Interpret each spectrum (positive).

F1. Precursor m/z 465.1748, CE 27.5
[69.034,13] <C4H5O+>; [85.029,52] <C4H5O2+>; [97.029,16] <C5H5O2+>; [99.044,9] <C5H7O2+>; [103.039,9] <C4H7O3+>; [127.039,14] <C6H7O3+>; [145.049,17] <C6H9O4+>; [147.044,8] <C9H7O2+>; [175.075,14] <C11H11O2+>; [187.075,12] <C12H11O2+>; [190.062,10] <C11H10O3+•>; [197.096,10] <C14H13O+>; [205.086,46] <C12H13O3+>; [207.101,25] <C12H15O3+>; [219.101,11] <C13H15O3+>; [225.091,12] <C15H13O2+>; [231.102,9] <C14H15O3+>; [253.086,10] <C16H13O3+>; [257.117,14] <C16H17O3+>; [285.112,22] <C17H17O4+ (C6H12O6 lost)>; [303.050,100] <C15H11O7+ (C8H18O3 lost)>; [303.122,32] <C17H19O5+ (C6H10O5 lost)>
Call: Tentative composition C23H29O10+.

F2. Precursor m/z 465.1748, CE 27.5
[69.034,13] <C4H5O+>; [85.029,52] <C4H5O2+>; [97.029,16] <C5H5O2+>; [99.044,9] <C5H7O2+>; [103.039,9] <C4H7O3+>; [127.039,14] <C6H7O3+>; [145.049,17] <C6H9O4+>; [147.044,8] <C9H7O2+>; [175.075,14] <C11H11O2+>; [187.075,12] <C12H11O2+>; [190.062,10] <C11H10O3+•>; [197.096,10] <C14H13O+>; [205.086,46] <C12H13O3+>; [207.101,25] <C12H15O3+>; [219.101,11] <C13H15O3+>; [225.091,12] <C15H13O2+>; [231.102,9] <C14H15O3+>; [253.086,10] <C16H13O3+>; [257.117,14] <C16H17O3+>; [285.112,22] <C17H17O4+ (C6H12O6 lost)>; [303.050,100] <C15H11O7+ (C8H18O3 lost)>; [303.122,32] <C17H19O5+ (C6H10O5 lost)>
Call: Tentative composition C23H29O10+.

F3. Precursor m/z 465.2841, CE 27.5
[55.055,26] <C4H7+>; [57.034,16] <C3H5O+>; [67.055,68] <C5H7+>; [69.071,17] <C5H9+>; [79.055,59] <C6H7+>; [81.034,50] <C5H5O+>; [81.070,45] <C6H9+>; [83.050,19] <C5H7O+>; [83.086,20] <C6H11+>; [85.029,29] <C4H5O2+>; [91.055,45] <C7H7+>; [93.070,63] <C7H9+>; [95.050,38] <C6H7O+>; [105.070,25] <C8H9+>; [107.086,31] <C8H11+>; [119.086,21] <C9H11+>; [135.117,45] <C10H15+>; [193.122,44] <C12H17O2+>; [211.133,56] <C12H19O3+>; [303.049,51]; [447.274,19] <C26H39O6+ (H2O lost)>; [465.284,100] <C26H41O7+ precursor>
Call: The ion is C26H41O7+.

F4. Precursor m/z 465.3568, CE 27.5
[55.055,11] <C4H7+>; [57.071,23] <C4H9+>; [67.055,14] <C5H7+>; [69.071,15] <C5H9+>; [71.086,21] <C5H11+>; [81.070,9] <C6H9+>; [83.050,10] <C5H7O+>; [83.086,11] <C6H11+>; [85.102,10] <C6H13+>; [95.086,9] <C7H11+>; [97.101,8] <C7H13+>; [109.101,9] <C8H13+>; [111.044,16] <C6H7O2+>; [125.023,10] <C6H5O3+>; [125.060,15] <C7H9O2+>; [153.054,100] <C8H9O3+>; [167.070,9] <C9H11O3+>; [199.060,89] <C9H11O5+>; [325.201,9] <C18H29O5+ (C10H20 lost)>; [339.215,9]; [353.231,8]; [465.357,92] <C28H49O5+ precursor>
Call: The ion is C28H49O5+.

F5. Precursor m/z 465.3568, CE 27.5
[55.055,12] <C4H7+>; [57.071,23] <C4H9+>; [67.055,13] <C5H7+>; [69.071,15] <C5H9+>; [71.086,20] <C5H11+>; [81.070,11] <C6H9+>; [83.049,10] <C5H7O+>; [83.086,12] <C6H11+>; [85.102,10] <C6H13+>; [95.086,11] <C7H11+>; [111.044,13] <C6H7O2+>; [125.023,10] <C6H5O3+>; [125.060,14] <C7H9O2+>; [153.054,95] <C8H9O3+>; [195.102,8] <C11H15O3+>; [199.060,86] <C9H11O5+>; [255.123,8] <C13H19O5+>; [303.049,9]; [325.200,10]; [339.216,10]; [419.352,9] <C27H47O3+ (CH2O2 lost)>; [465.357,100] <C28H49O5+ precursor>
Call: The ion is C28H49O5+.

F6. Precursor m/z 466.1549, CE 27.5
[57.034,19] <C3H5O+>; [59.050,6] <C3H7O+>; [69.034,75] <C4H5O+>; [81.034,4]; [85.029,59] <C4H5O2+>; [87.045,56] <C4H7O2+>; [97.029,64] <C5H5O2+>; [111.044,5] <C6H7O2+>; [115.039,91] <C5H7O3+>; [123.044,5] <C7H7O2+>; [127.039,7] <C6H7O3+>; [133.049,100] <C5H9O4+>; [137.023,51] <C7H5O3+>; [145.049,7] <C6H9O4+>; [150.076,22] <C5H12NO4+>; [153.019,4]; [155.034,70] <C7H7O4+>; [163.039,13] <C9H7O3+>; [303.049,20] <C15H11O7+ (C3H17NO6 lost)>; [304.053,57]; [404.160,5]; [466.161,29] <C18H28NO13+ precursor>
Call: The ion is C18H28NO13+.

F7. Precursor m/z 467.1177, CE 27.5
[61.029,13] <C2H5O2+>; [85.029,16] <C4H5O2+>; [91.039,5] <C3H7O3+>; [95.049,5] <C6H7O+>; [97.028,7] <C5H5O2+>; [111.044,7] <C6H7O2+>; [121.028,7] <C7H5O2+>; [123.044,52] <C7H7O2+>; [149.023,64] <C8H5O3+>; [153.018,90] <C7H5O4+>; [161.023,6] <C9H5O3+>; [167.034,11] <C8H7O4+>; [185.060,7] <C12H9O2+>; [195.028,19] <C9H7O5+>; [201.091,7] <C13H13O2+>; [213.055,11] <C13H9O3+>; [231.065,51] <C13H11O4+>; [233.080,6]; [259.060,60] <C14H11O5+>; [275.091,14] <C15H15O5+ (C6H8O7 lost)>; [287.055,35] <C15H11O6+ (C6H12O6 lost)>; [305.065,100] <C15H13O7+ (C6H10O5 lost)>
Call: Taxifolin 7-glucoside, O=C1c2c(O)cc(OC3OC(CO)C(O)C(O)C3O)cc2OC(c2ccc(O)c(O)c2)C1O or a close isomer (C21H22O12, [M+H]+).
Possible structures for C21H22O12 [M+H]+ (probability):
- 0.09 Taxifolin 7-glucoside, O=C1c2c(O)cc(OC3OC(CO)C(O)C(O)C3O)cc2OC(c2ccc(O)c(O)c2)C1O
- 0.05 Taxifolin-3-glucoside, O=C1c2c(O)cc(O)cc2OC(c2ccc(O)c(O)c2)C1OC1OC(CO)C(O)C(O)C1O
- 0.04 O=C1c2c(O)cc(O)cc2OC(c2ccc(O)c(OC3OC(CO)C(O)C(O)C3O)c2)C1O
- 0.82 something else

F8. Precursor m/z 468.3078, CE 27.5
[57.034,3]; [57.071,19] <C4H9+>; [62.061,24] <C2H8NO+>; [67.055,5] <C5H7+>; [69.071,4] <C5H9+>; [71.086,20] <C5H11+>; [81.070,7] <C6H9+>; [83.086,4] <C6H11+>; [85.102,10] <C6H13+>; [89.060,5] <C4H9O2+>; [95.086,9] <C7H11+>; [98.984,5] <H4O4P+>; [109.101,5] <C8H13+>; [133.085,3]; [155.011,5] <C3H8O5P+>; [198.053,3]; [216.063,4]; [296.294,13]; [327.289,100] <C20H39O3+ (C2H8NO4P lost)>; [407.256,7] <C20H40O6P+ (C2H7NO lost)>; [450.299,6] <C22H45NO6P+ (H2O lost)>; [468.314,8] <C22H47NO7P+ precursor>
Call: Fragments are those of a lysophosphatidylethanolamine. Mass fits LPE 17:0, C22H46NO7P, as [M+H]+.

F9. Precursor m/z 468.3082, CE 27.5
[57.071,3]; [58.066,1]; [60.082,16] <C3H10N+>; [67.055,1]; [69.071,1]; [71.074,5]; [71.086,2]; [81.070,1]; [85.102,1]; [86.097,47] <C5H12N+>; [95.086,2]; [98.985,3]; [104.107,100] <C5H14NO+>; [105.034,1]; [125.000,25] <C2H6O4P+>; [184.073,94] <C5H15NO4P+>; [258.110,1]; [285.242,3]; [450.298,10] <C22H45NO6P+ (H2O lost)>; [468.308,40] <C22H47NO7P+ precursor>
Call: Level 3: LPC 14:0 | C22H46NO7P | [M+H]+.

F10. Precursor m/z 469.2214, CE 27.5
[67.055,5] <C5H7+>; [69.071,7] <C5H9+>; [69.953,4]; [81.070,5] <C6H9+>; [95.086,4] <C7H11+>; [111.044,4]; [121.065,10] <C8H9O+>; [131.049,4] <C9H7O+>; [137.059,9] <C8H9O2+>; [139.039,100] <C7H7O3+>; [145.064,4]; [149.060,3]; [161.060,19] <C10H9O2+>; [163.039,5] <C9H7O3+>; [167.034,6] <C8H7O4+>; [173.059,4] <C11H9O2+>; [175.039,6] <C10H7O3+>; [189.054,7] <C11H9O3+>; [273.184,21] <C18H25O2+ (C9H8O5 lost)>; [301.179,39] <C19H25O3+ (C8H8O4 lost)>; [331.190,26] <C20H27O4+ (C7H6O3 lost)>; [343.190,13] <C21H27O4+ (C6H6O3 lost)>
Call: Tentative composition C27H33O7+.

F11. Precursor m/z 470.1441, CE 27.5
[264.065,13] <C16H10NO3+>; [265.071,1]; [276.065,2]; [279.052,1]; [292.060,13] <C17H10NO4+ (C7H14O5 lost)>; [293.068,24] <C17H11NO4+•>; [308.091,100] <C18H14NO4+ (C6H10O5 lost)>; [309.094,3]
Call: Tentative composition C24H24NO9+.

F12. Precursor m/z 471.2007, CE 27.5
[57.071,2]; [67.055,2]; [69.070,3]; [81.070,3]; [153.018,15] <C7H5O4+>; [187.039,2]; [203.033,5] <C11H7O4+>; [242.057,3]; [252.042,2]; [253.049,3]; [269.045,3]; [281.045,4]; [297.041,3]; [298.047,33] <C16H10O6+•>; [299.055,19] <C16H11O6+ (C10H20O2 lost)>; [313.034,10] <C16H9O7+ (C10H22O lost)>; [315.050,5] <C16H11O7+ (C10H20O lost)>; [323.054,2]; [327.050,3]; [453.190,100] <C26H29O7+ (H2O lost)>; [454.193,3]; [471.197,3] <C26H31O8+ precursor>
Call: The ion is C26H31O8+.

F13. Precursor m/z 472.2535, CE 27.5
[55.055,15] <C4H7+>; [57.071,17] <C4H9+>; [67.055,9] <C5H7+>; [69.071,14] <C5H9+>; [71.086,20] <C5H11+>; [72.081,14] <C4H10N+>; [81.070,14] <C6H9+>; [85.102,11] <C6H13+>; [95.086,16] <C7H11+>; [164.070,16] <C9H10NO2+>; [192.065,11] <C10H10NO3+>; [192.102,29] <C11H14NO2+>; [238.107,18] <C12H16NO4+>; [256.118,18] <C12H18NO5+>; [318.206,83] <C19H28NO3+ (C4H10O6 lost)>; [364.211,47] <C20H30NO5+ (C3H8O4 lost)>; [392.242,34] <C22H34NO5+ (CH4O4 lost)>; [408.239,8] <C22H34NO6+ (CH2O2 + H2O lost)>; [410.254,8] <C22H36NO6+ (CH2O3 lost)>; [426.249,11] <C22H36NO7+ (CH2O2 lost)>; [454.243,56] <C23H36NO8+ (H2O lost)>; [472.254,100] <C23H38NO9+ precursor>
Call: The ion is C23H38NO9+.

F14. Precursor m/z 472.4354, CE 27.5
[57.071,9] <C4H9+>; [58.066,1]; [70.066,14]; [71.086,5] <C5H11+>; [73.029,1]; [81.070,1]; [85.102,2]; [88.076,20]; [95.086,1]; [102.092,10]; [106.086,6]; [155.143,2]; [230.248,1]; [256.263,57] <C16H34NO+>; [257.266,2]; [274.273,100] <C16H36NO2+ (C12H22O2 lost)>; [275.277,4]; [302.269,9] <C17H36NO3+ (C11H22O lost)>; [454.425,7] <C28H56NO3+ (H2O lost)>; [472.435,14] <C28H58NO4+ precursor>
Call: Tentative composition C28H58NO4+.

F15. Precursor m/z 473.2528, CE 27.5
[55.055,15] <C4H7+>; [67.055,21] <C5H7+>; [79.055,22] <C6H7+>; [81.034,15] <C5H5O+>; [81.070,17] <C6H9+>; [91.054,15] <C7H7+>; [93.070,13] <C7H9+>; [95.050,10] <C6H7O+>; [95.086,17] <C7H11+>; [105.070,15] <C8H9+>; [107.049,19] <C7H7O+>; [107.086,10] <C8H11+>; [119.086,9] <C9H11+>; [125.096,9] <C8H13O+>; [145.064,13] <C10H9O+>; [161.059,10] <C10H9O2+>; [189.091,30] <C12H13O2+>; [289.144,13] <C17H21O4+ (C10H16O3 lost)>; [363.195,9] <C24H27O3+ (C3H10O4 lost)>; [381.205,42] <C24H29O4+ (C3H8O3 lost)>; [455.243,24] <C27H35O6+ (H2O lost)>; [473.253,100] <C27H37O7+ precursor>
Call: The ion is C27H37O7+.

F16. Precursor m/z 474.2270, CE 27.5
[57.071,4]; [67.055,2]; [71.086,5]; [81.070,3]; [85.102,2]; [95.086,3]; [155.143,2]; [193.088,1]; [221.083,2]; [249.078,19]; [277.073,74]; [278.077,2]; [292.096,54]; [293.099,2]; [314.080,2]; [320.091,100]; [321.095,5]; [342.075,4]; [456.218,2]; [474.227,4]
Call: Not annotated.

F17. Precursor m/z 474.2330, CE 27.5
[55.055,11] <C4H7+>; [57.071,23] <C4H9+>; [67.055,15] <C5H7+>; [69.071,15] <C5H9+>; [71.086,27] <C5H11+>; [81.070,20] <C6H9+>; [84.045,11] <C4H6NO+>; [85.102,13] <C6H13+>; [95.086,23] <C7H11+>; [102.055,14] <C4H8NO2+>; [130.050,50] <C5H8NO3+>; [166.050,37] <C8H8NO3+>; [194.081,11] <C10H12NO3+>; [240.087,18] <C11H14NO5+>; [302.087,12] <C12H16NO8+ (C10H20O2 lost)>; [320.185,20] <C18H26NO4+ (C4H10O6 lost)>; [348.180,10] <C19H26NO5+ (C3H10O5 lost)>; [366.191,55] <C19H28NO6+ (C3H8O4 lost)>; [394.223,32] <C21H32NO6+ (CH4O4 lost)>; [428.226,10]; [456.223,53] <C22H34NO9+ (H2O lost)>; [474.233,100] <C22H36NO10+ precursor>
Call: The ion is C22H36NO10+.

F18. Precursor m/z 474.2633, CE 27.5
[71.086,2]; [81.070,3]; [95.086,2]; [120.081,3]; [178.077,14] <C14H10+•>; [205.065,12] <C15H9O+>; [206.073,10] <C15H10O+•>; [234.067,31] <C16H10O2+•>; [249.091,4]; [258.220,5]; [261.054,4]; [262.061,7]; [271.100,3]; [277.086,100] <C18H13O3+ (C12H23NO lost)>; [278.089,2]; [286.086,2]; [302.117,10] <C20H16NO2+ (C10H20O2 lost)>; [304.097,7] <C19H14NO3+ (C11H22O lost)>; [304.227,9] <C19H30NO2+ (C11H6O2 lost)>; [320.128,13] <C20H18NO3+ (C10H18O lost)>; [456.253,5] <C30H34NO3+ (H2O lost)>; [474.264,31] <C30H36NO4+ precursor>
Call: Precursor ion composition C30H36NO4+; no structure assigned.

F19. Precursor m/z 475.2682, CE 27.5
[55.055,18] <C4H7+>; [67.055,22] <C5H7+>; [79.055,21] <C6H7+>; [81.034,9] <C5H5O+>; [81.070,17] <C6H9+>; [91.055,14] <C7H7+>; [93.070,12] <C7H9+>; [95.049,10] <C6H7O+>; [95.086,10] <C7H11+>; [97.102,14] <C7H13+>; [105.070,11] <C8H9+>; [109.101,9] <C8H13+>; [129.070,9] <C10H9+>; [145.064,9] <C10H9O+>; [145.101,9] <C11H13+>; [161.060,20] <C10H9O2+>; [289.143,12] <C17H21O4+ (C10H18O3 lost)>; [365.211,9] <C24H29O3+ (C3H10O4 lost)>; [383.221,54] <C24H31O4+ (C3H8O3 lost)>; [401.232,24] <C24H33O5+ (C3H6O2 lost)>; [457.258,53] <C27H37O6+ (H2O lost)>; [475.269,100] <C27H39O7+ precursor>
Call: The ion is C27H39O7+.

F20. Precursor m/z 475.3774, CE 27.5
[55.055,8] <C4H7+>; [57.071,24] <C4H9+>; [67.055,16] <C5H7+>; [71.086,31] <C5H11+>; [79.055,8] <C6H7+>; [81.070,41] <C6H9+>; [85.102,15] <C6H13+>; [91.055,8] <C7H7+>; [93.070,7] <C7H9+>; [95.086,28] <C7H11+>; [105.070,8] <C8H9+>; [149.096,12] <C10H13O+>; [155.143,14] <C10H19O+>; [249.221,16] <C17H29O+>; [277.216,100] <C18H29O2+ (C12H22O2 lost)>; [278.087,9]; [285.221,7] <C20H29O+ (C10H22O3 lost)>; [293.100,8]; [303.231,46] <C20H31O2+ (C10H20O2 lost)>; [320.092,7]; [321.094,13]; [457.367,24] <C30H49O3+ (H2O lost)>
Call: Tentative composition C30H51O4+.

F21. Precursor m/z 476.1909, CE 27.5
[79.055,3]; [103.054,2]; [105.070,100] <C8H9+>; [106.073,2]; [122.096,54]; [163.039,1]
Call: Formula only (level 4): ion C24H30NO9+; adduct uncertain.

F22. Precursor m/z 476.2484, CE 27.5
[53.039,7]; [55.055,11] <C4H7+>; [69.034,8] <C4H5O+>; [79.055,47] <C6H7+>; [81.034,7] <C5H5O+>; [85.029,48] <C4H5O2+>; [91.055,25] <C7H7+>; [93.070,100] <C7H9+>; [95.050,10] <C6H7O+>; [97.029,13] <C5H5O2+>; [99.044,18] <C5H7O2+>; [103.039,62]; [105.070,7] <C8H9+>; [107.086,88] <C8H11+>; [109.029,9] <C6H5O2+>; [127.039,67] <C6H7O3+>; [135.117,82] <C10H15+>; [145.049,45] <C6H9O4+>; [163.060,70] <C6H11O5+>; [271.080,7]; [289.091,9] <C12H17O8+ (C10H21NO2 lost)>; [307.102,24] <C12H19O9+ (C10H19NO lost)>
Call: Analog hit: [(1S,5R)-6,6-Dimethylbicyclo[3.1.1]hept-2-en-2-yl]methyl 6-O-alpha-L-arabinopyranosyl-beta-D-glucopyranoside | CC1(C)C2CC=C(COC3OC(COC4OCC(O)C(O)C4O)C(O)C(O)C3O)C1C2 | [M+NH4]+ | delta +12.0000 | +C. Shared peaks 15, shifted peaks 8. Ion C22H38NO10+, neutral C22H34O10. The scaffold is a hypothesis.

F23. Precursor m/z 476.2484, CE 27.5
[55.055,8] <C4H7+>; [67.055,9] <C5H7+>; [69.034,10] <C4H5O+>; [79.055,17] <C6H7+>; [81.034,13] <C5H5O+>; [85.029,44] <C4H5O2+>; [91.055,28] <C7H7+>; [93.070,94] <C7H9+>; [95.049,13] <C6H7O+>; [97.029,15] <C5H5O2+>; [99.044,26] <C5H7O2+>; [103.039,59] <C4H7O3+>; [105.070,10] <C8H9+>; [107.086,100] <C8H11+>; [109.028,12] <C6H5O2+>; [127.039,63] <C6H7O3+>; [135.117,36] <C10H15+>; [145.049,45] <C6H9O4+>; [163.060,36] <C6H11O5+>; [307.101,9]; [384.224,11] <C16H34NO9+ (C6H4O lost)>; [458.262,12]
Call: Ion C22H38NO10+, likely [M+NH4]+ of C22H34O10; structure open.

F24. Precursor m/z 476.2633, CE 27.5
[57.071,7] <C4H9+>; [67.055,7] <C5H7+>; [71.086,8] <C5H11+>; [79.055,9] <C6H7+>; [81.070,7] <C6H9+>; [95.086,7] <C7H11+>; [103.054,5] <C8H7+>; [105.070,100] <C8H9+>; [132.081,11] <C9H10N+>; [214.086,6] <C13H12NO2+>; [214.122,6] <C14H16NO+>; [224.107,7] <C15H14NO+>; [226.086,6] <C14H12NO2+>; [242.117,34] <C15H16NO2+>; [252.102,4]; [368.221,22] <C23H30NO3+ (C3H8O4 lost)>; [378.242,11] <C25H32NO2+ (CH6O5 lost)>; [386.232,12] <C23H32NO4+ (C3H6O3 lost)>; [396.253,9] <C25H34NO3+ (CH4O4 lost)>; [440.243,35] <C26H34NO5+ (2 H2O lost)>; [458.254,6] <C26H36NO6+ (H2O lost)>; [476.263,9] <C26H38NO7+ precursor>
Call: The ion is C26H38NO7+.

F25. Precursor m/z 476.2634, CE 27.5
[57.071,4]; [67.055,9] <C5H7+>; [69.071,4]; [71.086,5] <C5H11+>; [79.055,9] <C6H7+>; [81.070,9] <C6H9+>; [93.070,3]; [95.050,3]; [95.086,9] <C7H11+>; [103.054,4] <C8H7+>; [105.070,100] <C8H9+>; [132.081,4] <C9H10N+>; [214.087,5] <C13H12NO2+>; [214.122,5] <C14H16NO+>; [242.082,3]; [242.117,19] <C15H16NO2+>; [335.258,20] <C21H35O3+ (C5H3NO4 lost)>; [368.221,45] <C23H30NO3+ (C3H8O4 lost)>; [396.253,16] <C25H34NO3+ (CH4O4 lost)>; [414.263,5] <C25H36NO4+ (CH2O3 lost)>; [458.253,9] <C26H36NO6+ (H2O lost)>; [476.264,33] <C26H38NO7+ precursor>
Call: The ion is C26H38NO7+.

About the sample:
Source given for the study: Houttuynia cordata
MS platform: Q Exactive
Project: Reference metabolome of Houttuynia cordata, several tissues, redundant spectra removed
